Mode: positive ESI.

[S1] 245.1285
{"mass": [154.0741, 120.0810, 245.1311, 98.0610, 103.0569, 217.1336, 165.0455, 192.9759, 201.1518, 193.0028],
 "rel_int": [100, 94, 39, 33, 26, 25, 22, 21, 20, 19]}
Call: The ion is C14H17N2O2+. Elutes at 2.1 min.
Candidates, with the chance of each: cyclo(L-Phe-D-Pro), O=C1NC(Cc2ccccc2)C(=O)N2CCCC12 as [M+H]+, p=32%; Prolylyphenylalanine, O=C(O)C(Cc1ccccc1)NC(=O)C1CCCN1 as [M+H-H2O]+, p=4%; other, p=64%
Annotated peaks: 245.1311 C14H17N2O2+ (precursor); 217.1336 C13H17N2O+ (CO lost); 154.0741 C7H10N2O2+•; 120.0810 C8H10N+ (C6H7NO2 lost); 98.0610 C5H8NO+ (C9H9NO lost)

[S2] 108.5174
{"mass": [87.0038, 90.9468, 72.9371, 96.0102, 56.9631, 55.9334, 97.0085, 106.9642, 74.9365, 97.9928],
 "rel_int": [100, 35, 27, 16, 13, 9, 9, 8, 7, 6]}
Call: No annotation. Elutes at 6.8 min.

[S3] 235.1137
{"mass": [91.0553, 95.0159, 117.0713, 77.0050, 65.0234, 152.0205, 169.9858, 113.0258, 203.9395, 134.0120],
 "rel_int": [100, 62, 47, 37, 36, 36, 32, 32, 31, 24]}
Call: Unassigned. Elutes at 7.3 min.

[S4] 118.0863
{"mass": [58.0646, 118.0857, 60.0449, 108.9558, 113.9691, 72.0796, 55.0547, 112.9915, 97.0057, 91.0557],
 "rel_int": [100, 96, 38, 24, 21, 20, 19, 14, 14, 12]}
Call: The ion is C5H12NO2+. Likely class: Carboxylic acids and derivatives. Elutes at 7.7 min.
Annotated peaks: 118.0857 C5H12NO2+ (precursor); 60.0449 C2H6NO+ (C3H6O lost); 58.0646 C3H8N+ (C2H4O2 lost); 55.0547 C4H7+ (CH5NO2 lost)

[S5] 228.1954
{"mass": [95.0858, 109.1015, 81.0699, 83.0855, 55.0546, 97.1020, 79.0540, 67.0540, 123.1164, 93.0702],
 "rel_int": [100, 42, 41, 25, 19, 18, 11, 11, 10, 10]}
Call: The ion is C13H26NO2+. Elutes at 8.2 min.
Annotated peaks: 123.1164 C9H15+ (C4H11NO2 lost); 109.1015 C8H13+ (C5H13NO2 lost); 97.1020 C7H13+ (C6H13NO2 lost); 95.0858 C7H11+ (C6H15NO2 lost); 93.0702 C7H9+ (C6H17NO2 lost); 83.0855 C6H11+ (C7H15NO2 lost); 81.0699 C6H9+ (C7H17NO2 lost); 79.0540 C6H7+ (C7H19NO2 lost); 67.0540 C5H7+ (C8H19NO2 lost); 55.0546 C4H7+ (C9H19NO2 lost)

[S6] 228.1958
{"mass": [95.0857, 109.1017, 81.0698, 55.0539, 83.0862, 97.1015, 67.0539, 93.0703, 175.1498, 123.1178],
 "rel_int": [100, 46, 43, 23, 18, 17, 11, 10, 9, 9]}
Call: The ion is C13H26NO2+. Elutes at 8.2 min.
Annotated peaks: 123.1178 C9H15+ (C4H11NO2 lost); 109.1017 C8H13+ (C5H13NO2 lost); 97.1015 C7H13+ (C6H13NO2 lost); 95.0857 C7H11+ (C6H15NO2 lost); 93.0703 C7H9+ (C6H17NO2 lost); 83.0862 C6H11+ (C7H15NO2 lost); 81.0698 C6H9+ (C7H17NO2 lost); 67.0539 C5H7+ (C8H19NO2 lost); 55.0539 C4H7+ (C9H19NO2 lost)

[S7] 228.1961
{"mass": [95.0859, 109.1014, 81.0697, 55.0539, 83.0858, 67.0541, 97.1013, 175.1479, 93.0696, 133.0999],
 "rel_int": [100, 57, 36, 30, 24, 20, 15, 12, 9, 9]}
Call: The ion is C13H26NO2+. Elutes at 8.2 min.
Annotated peaks: 175.1479 C13H19+ (2 H2O + NH3 lost); 109.1014 C8H13+ (C5H13NO2 lost); 97.1013 C7H13+ (C6H13NO2 lost); 95.0859 C7H11+ (C6H15NO2 lost); 93.0696 C7H9+ (C6H17NO2 lost); 83.0858 C6H11+ (C7H15NO2 lost); 81.0697 C6H9+ (C7H17NO2 lost); 67.0541 C5H7+ (C8H19NO2 lost); 55.0539 C4H7+ (C9H19NO2 lost)

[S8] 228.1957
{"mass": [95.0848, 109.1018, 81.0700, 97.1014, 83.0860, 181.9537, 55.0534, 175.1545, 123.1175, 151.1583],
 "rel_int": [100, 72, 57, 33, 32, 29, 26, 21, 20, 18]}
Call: The ion is C13H26NO2+. Elutes at 8.4 min.
Annotated peaks: 123.1175 C9H15+ (C4H11NO2 lost); 109.1018 C8H13+ (C5H13NO2 lost); 97.1014 C7H13+ (C6H13NO2 lost); 95.0848 C7H11+ (C6H15NO2 lost); 83.0860 C6H11+ (C7H15NO2 lost); 81.0700 C6H9+ (C7H17NO2 lost); 55.0534 C4H7+ (C9H19NO2 lost)

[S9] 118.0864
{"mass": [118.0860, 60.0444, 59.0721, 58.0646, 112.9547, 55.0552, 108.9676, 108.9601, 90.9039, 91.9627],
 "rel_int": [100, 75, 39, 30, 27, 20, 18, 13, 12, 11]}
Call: The ion is C5H12NO2+. Elutes at 8.7 min.
Annotated peaks: 118.0860 C5H12NO2+ (precursor); 60.0444 C2H6NO+ (C3H6O lost); 58.0646 C3H8N+ (C2H4O2 lost)

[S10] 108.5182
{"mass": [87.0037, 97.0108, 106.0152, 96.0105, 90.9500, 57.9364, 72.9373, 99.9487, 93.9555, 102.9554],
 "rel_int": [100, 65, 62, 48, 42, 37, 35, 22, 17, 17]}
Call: Unassigned. Elutes at 9.5 min.

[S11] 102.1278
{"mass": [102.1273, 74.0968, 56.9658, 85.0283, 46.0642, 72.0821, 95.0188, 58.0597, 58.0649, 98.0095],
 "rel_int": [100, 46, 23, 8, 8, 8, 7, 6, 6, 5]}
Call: Likely formula C6H15N ([M+H]+, ion C6H16N+). Likely class: Organonitrogen compounds. Elutes at 9.6 min.
Candidates for C6H15N [M+H]+, with the chance of each: Triethylamine, CCN(CC)CC, p=39%; hexylamine, CCCCCCN, p=9%; methanidyl(pentan-2-yl)azanium, [CH2-][NH2+]C(C)CCC, p=5%; other, p=47%
Annotated peaks: 102.1273 C6H16N+ (precursor); 74.0968 C4H12N+ (C2H4 lost); 58.0649 C3H8N+ (C3H8 lost); 46.0642 C2H8N+ (C4H8 lost)

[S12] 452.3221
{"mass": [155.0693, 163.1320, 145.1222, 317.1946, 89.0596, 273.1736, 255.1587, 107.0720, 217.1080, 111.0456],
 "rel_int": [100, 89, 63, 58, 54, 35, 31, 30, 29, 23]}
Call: The ion is C22H46NO8+. Elutes at 9.6 min.
Annotated peaks: 217.1080 C10H17O5+; 163.1320 C8H19O3+; 155.0693 C8H11O3+; 145.1222 C8H17O2+; 89.0596 C4H9O2+

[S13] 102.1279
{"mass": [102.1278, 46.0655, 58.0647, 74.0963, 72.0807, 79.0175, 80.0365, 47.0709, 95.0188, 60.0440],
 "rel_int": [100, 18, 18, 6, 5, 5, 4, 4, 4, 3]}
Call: Likely formula C6H15N ([M+H]+, ion C6H16N+). Likely class: Organonitrogen compounds. Elutes at 10.2 min.
Candidates for C6H15N [M+H]+, with the chance of each: Triethylamine, CCN(CC)CC, p=39%; hexylamine, CCCCCCN, p=26%; 1,3-Dimethylbutylamine, CC(C)CC(C)N, p=4%; other, p=31%
Annotated peaks: 102.1278 C6H16N+ (precursor); 74.0963 C4H12N+ (C2H4 lost); 72.0807 C4H10N+ (C2H6 lost); 58.0647 C3H8N+ (C3H8 lost); 46.0655 C2H8N+ (C4H8 lost)

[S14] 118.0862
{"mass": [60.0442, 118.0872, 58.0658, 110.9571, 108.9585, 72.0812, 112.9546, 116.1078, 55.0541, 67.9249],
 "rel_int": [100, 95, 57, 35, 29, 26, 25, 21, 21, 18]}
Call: The ion is C5H12NO2+. Elutes at 10.3 min.
Annotated peaks: 118.0872 C5H12NO2+ (precursor); 72.0812 C4H10N+ (CH2O2 lost); 60.0442 C2H6NO+ (C3H6O lost); 58.0658 C3H8N+ (C2H4O2 lost); 55.0541 C4H7+ (CH5NO2 lost)

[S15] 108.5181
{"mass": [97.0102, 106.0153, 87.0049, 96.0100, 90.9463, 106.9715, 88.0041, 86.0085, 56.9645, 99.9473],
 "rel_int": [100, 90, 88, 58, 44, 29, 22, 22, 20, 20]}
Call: Not annotated. Elutes at 10.3 min.

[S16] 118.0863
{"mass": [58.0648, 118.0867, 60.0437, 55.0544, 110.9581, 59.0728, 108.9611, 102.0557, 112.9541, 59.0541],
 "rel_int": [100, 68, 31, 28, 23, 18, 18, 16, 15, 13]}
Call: The ion is C5H12NO2+. Elutes at 10.4 min.
Annotated peaks: 118.0867 C5H12NO2+ (precursor); 102.0557 C4H8NO2+ (CH4 lost); 60.0437 C2H6NO+ (C3H6O lost); 58.0648 C3H8N+ (C2H4O2 lost); 55.0544 C4H7+ (CH5NO2 lost)

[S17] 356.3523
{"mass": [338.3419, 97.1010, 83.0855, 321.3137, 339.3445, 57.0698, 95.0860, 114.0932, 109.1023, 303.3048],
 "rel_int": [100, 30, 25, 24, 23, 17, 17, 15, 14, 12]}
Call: Likely formula C22H45NO2 ([M+H]+, ion C22H46NO2+). Likely class: Fatty Acyls. Elutes at 10.5 min.
Annotated peaks: 338.3419 C22H44NO+ (H2O lost); 321.3137 C22H41O+ (H2O + NH3 lost); 303.3048 C22H39+ (2 H2O + NH3 lost); 97.1010 C7H13+; 95.0860 C7H11+; 83.0855 C6H11+; 57.0698 C4H9+

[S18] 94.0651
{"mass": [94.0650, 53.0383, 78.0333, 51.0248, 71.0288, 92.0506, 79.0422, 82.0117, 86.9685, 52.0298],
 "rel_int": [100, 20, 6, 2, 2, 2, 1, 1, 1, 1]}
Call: The ion is C6H8N+. Likely class: Pyridines and derivatives. Elutes at 10.6 min.
Annotated peaks: 94.0650 C6H8N+ (precursor); 78.0333 C5H4N+ (CH4 lost); 53.0383 C4H5+ (C2H3N lost)

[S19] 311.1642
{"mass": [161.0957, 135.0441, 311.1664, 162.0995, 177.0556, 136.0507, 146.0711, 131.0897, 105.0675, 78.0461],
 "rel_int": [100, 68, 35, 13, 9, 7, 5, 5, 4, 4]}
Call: Avobenzone, COc1ccc(C(=O)CC(=O)c2ccc(C(C)(C)C)cc2)cc1; C20H22O3, [M+H]+. No standard was run. Likely class: Linear 1,3-diarylpropanoids. Elutes at 10.7 min.
Candidates for C20H22O3 [M+H]+, with the chance of each: Avobenzone, COc1ccc(C(=O)CC(=O)c2ccc(C(C)(C)C)cc2)cc1, p=95%; other, p=5%
Annotated peaks: 311.1664 C20H23O3+ (precursor); 177.0556 C10H9O3+ (*C(=O)CC(=O)c1ccc(OC)cc1); 161.0957 C11H13O+ (*C(=O)c1ccc(C(C)(C)C)cc1); 135.0441 C8H7O2+ methylenedioxybenzyl or methoxybenzoyl

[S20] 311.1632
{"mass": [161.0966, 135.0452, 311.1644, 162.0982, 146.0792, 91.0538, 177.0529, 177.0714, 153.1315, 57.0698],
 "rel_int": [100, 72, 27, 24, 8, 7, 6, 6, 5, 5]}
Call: Avobenzone, COc1ccc(C(=O)CC(=O)c2ccc(C(C)(C)C)cc2)cc1; C20H22O3, [M+H]+. No standard was run. Likely class: Linear 1,3-diarylpropanoids. Elutes at 10.8 min.
Candidates for C20H22O3 [M+H]+, with the chance of each: Avobenzone, COc1ccc(C(=O)CC(=O)c2ccc(C(C)(C)C)cc2)cc1, p=93%; other, p=7%
Annotated peaks: 311.1644 C20H23O3+ (precursor); 161.0966 C11H13O+ (*C(=O)c1ccc(C(C)(C)C)cc1); 91.0538 C7H7+; 57.0698 C4H9+ (*C(C)(C)C)

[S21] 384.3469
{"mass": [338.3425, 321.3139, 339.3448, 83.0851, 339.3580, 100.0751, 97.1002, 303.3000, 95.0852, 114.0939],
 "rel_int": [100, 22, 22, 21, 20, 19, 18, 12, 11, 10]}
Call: The ion is C23H46NO3+. Elutes at 10.9 min.
Annotated peaks: 338.3425 C22H44NO+ (CH2O2 lost); 321.3139 C22H41O+ (CH5NO2 lost); 100.0751 C5H10NO+; 97.1002 C7H13+; 95.0852 C7H11+; 83.0851 C6H11+

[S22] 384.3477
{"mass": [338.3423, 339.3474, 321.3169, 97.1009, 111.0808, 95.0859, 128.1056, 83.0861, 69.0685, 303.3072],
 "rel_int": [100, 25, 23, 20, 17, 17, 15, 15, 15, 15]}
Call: Likely formula C23H45NO3 ([M+H]+, ion C23H46NO3+). Elutes at 10.9 min.
Annotated peaks: 338.3423 C22H44NO+ (CH2O2 lost); 321.3169 C22H41O+ (CH5NO2 lost); 111.0808 C7H11O+; 97.1009 C7H13+; 95.0859 C7H11+; 83.0861 C6H11+

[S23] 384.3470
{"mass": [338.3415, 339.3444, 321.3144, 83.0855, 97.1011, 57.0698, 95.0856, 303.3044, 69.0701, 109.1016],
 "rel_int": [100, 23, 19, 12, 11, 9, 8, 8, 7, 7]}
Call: Likely formula C23H45NO3 ([M+H]+, ion C23H46NO3+). Likely class: Fatty Acyls. Elutes at 11.0 min.
Annotated peaks: 338.3415 C22H44NO+ (CH2O2 lost); 321.3144 C22H41O+ (CH5NO2 lost); 303.3044 C22H39+ (CH7NO3 lost); 109.1016 C8H13+; 97.1011 C7H13+; 95.0856 C7H11+; 83.0855 C6H11+; 69.0701 C5H9+; 57.0698 C4H9+

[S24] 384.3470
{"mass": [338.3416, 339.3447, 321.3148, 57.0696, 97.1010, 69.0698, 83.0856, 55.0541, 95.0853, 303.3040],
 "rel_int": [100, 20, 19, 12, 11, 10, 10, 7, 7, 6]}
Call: Likely formula C23H45NO3 ([M+H]+, ion C23H46NO3+). Likely class: Fatty Acyls. Elutes at 11.0 min.
Annotated peaks: 338.3416 C22H44NO+ (CH2O2 lost); 321.3148 C22H41O+ (CH5NO2 lost); 303.3040 C22H39+ (CH7NO3 lost); 97.1010 C7H13+; 95.0853 C7H11+; 83.0856 C6H11+; 69.0698 C5H9+; 57.0696 C4H9+; 55.0541 C4H7+

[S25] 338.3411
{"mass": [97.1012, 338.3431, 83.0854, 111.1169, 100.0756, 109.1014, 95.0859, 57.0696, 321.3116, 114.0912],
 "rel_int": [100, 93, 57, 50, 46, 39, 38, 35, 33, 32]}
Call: The ion is C22H44NO+. Likely class: Fatty Acyls. Elutes at 11.0 min.
Annotated peaks: 338.3431 C22H44NO+ (precursor); 114.0912 C6H12NO+; 111.1169 C8H15+; 109.1014 C8H13+; 100.0756 C5H10NO+; 97.1012 C7H13+; 95.0859 C7H11+; 83.0854 C6H11+; 57.0696 C4H9+

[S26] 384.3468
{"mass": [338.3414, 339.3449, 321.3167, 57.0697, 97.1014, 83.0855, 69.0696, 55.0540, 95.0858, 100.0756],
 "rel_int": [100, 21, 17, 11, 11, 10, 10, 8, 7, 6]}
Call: Likely formula C23H45NO3 ([M+H]+, ion C23H46NO3+). Likely class: Fatty Acyls. Elutes at 11.0 min.
Annotated peaks: 338.3414 C22H44NO+ (CH2O2 lost); 321.3167 C22H41O+ (CH5NO2 lost); 100.0756 C5H10NO+; 97.1014 C7H13+; 95.0858 C7H11+; 83.0855 C6H11+; 69.0696 C5H9+; 57.0697 C4H9+; 55.0540 C4H7+

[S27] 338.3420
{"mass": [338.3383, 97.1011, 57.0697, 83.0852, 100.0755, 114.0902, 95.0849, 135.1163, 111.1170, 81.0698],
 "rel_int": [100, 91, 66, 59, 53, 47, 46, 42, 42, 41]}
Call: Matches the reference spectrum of FA 22:1 amide: C22H43NO, ion [M+H]+. Belongs to fatty acid amide. May be an in-source fragment of S23. Elutes at 11.0 min.
Annotated peaks: 338.3383 C22H44NO+ (precursor); 135.1163 C10H15+; 111.1170 C8H15+; 100.0755 C5H10NO+; 97.1011 C7H13+; 95.0849 C7H11+; 83.0852 C6H11+; 81.0698 C6H9+; 57.0697 C4H9+

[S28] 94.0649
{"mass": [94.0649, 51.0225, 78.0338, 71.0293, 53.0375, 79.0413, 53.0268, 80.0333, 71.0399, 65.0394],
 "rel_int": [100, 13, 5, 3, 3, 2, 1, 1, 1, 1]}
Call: Likely formula C6H7N ([M+H]+, ion C6H8N+). Elutes at 11.0 min.
Candidates, with the chance of each: 2-Methylpyridine, Cc1ccccn1 as [M+H]+, p=45%; N-Methylpyridinium, C[n+]1ccccc1 as [M]+, p=7%; 4-Methylpyridine, Cc1ccncc1 as [M+H]+, p=5%; 3-Methylpyridine, Cc1cccnc1 as [M+H]+, p=4%; other, p=39%
Annotated peaks: 94.0649 C6H8N+ (precursor); 79.0413 C5H5N+•; 78.0338 C5H4N+ (CH4 lost); 65.0394 C5H5+ (CH3N lost); 51.0225 C4H3+ (C2H5N lost)

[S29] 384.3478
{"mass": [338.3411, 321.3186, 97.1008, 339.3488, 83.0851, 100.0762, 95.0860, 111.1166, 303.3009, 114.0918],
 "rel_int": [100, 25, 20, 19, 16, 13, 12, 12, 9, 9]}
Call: Likely formula C23H45NO3 ([M+H]+, ion C23H46NO3+). Elutes at 11.2 min.
Annotated peaks: 338.3411 C22H44NO+ (CH2O2 lost); 114.0918 C6H12NO+; 111.1166 C8H15+; 100.0762 C5H10NO+; 97.1008 C7H13+; 95.0860 C7H11+; 83.0851 C6H11+

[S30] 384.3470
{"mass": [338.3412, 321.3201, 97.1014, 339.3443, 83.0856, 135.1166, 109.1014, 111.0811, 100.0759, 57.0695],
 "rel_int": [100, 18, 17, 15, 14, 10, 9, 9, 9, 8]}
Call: Likely formula C23H45NO3 ([M+H]+, ion C23H46NO3+). Elutes at 11.2 min.
Annotated peaks: 338.3412 C22H44NO+ (CH2O2 lost); 135.1166 C10H15+; 111.0811 C7H11O+; 109.1014 C8H13+; 100.0759 C5H10NO+; 97.1014 C7H13+; 83.0856 C6H11+; 57.0695 C4H9+

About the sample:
Instrument: UHPLC-ESI-MS qTof
Run type: blank
Study: Dictyotales metabolomes and phylogeny project
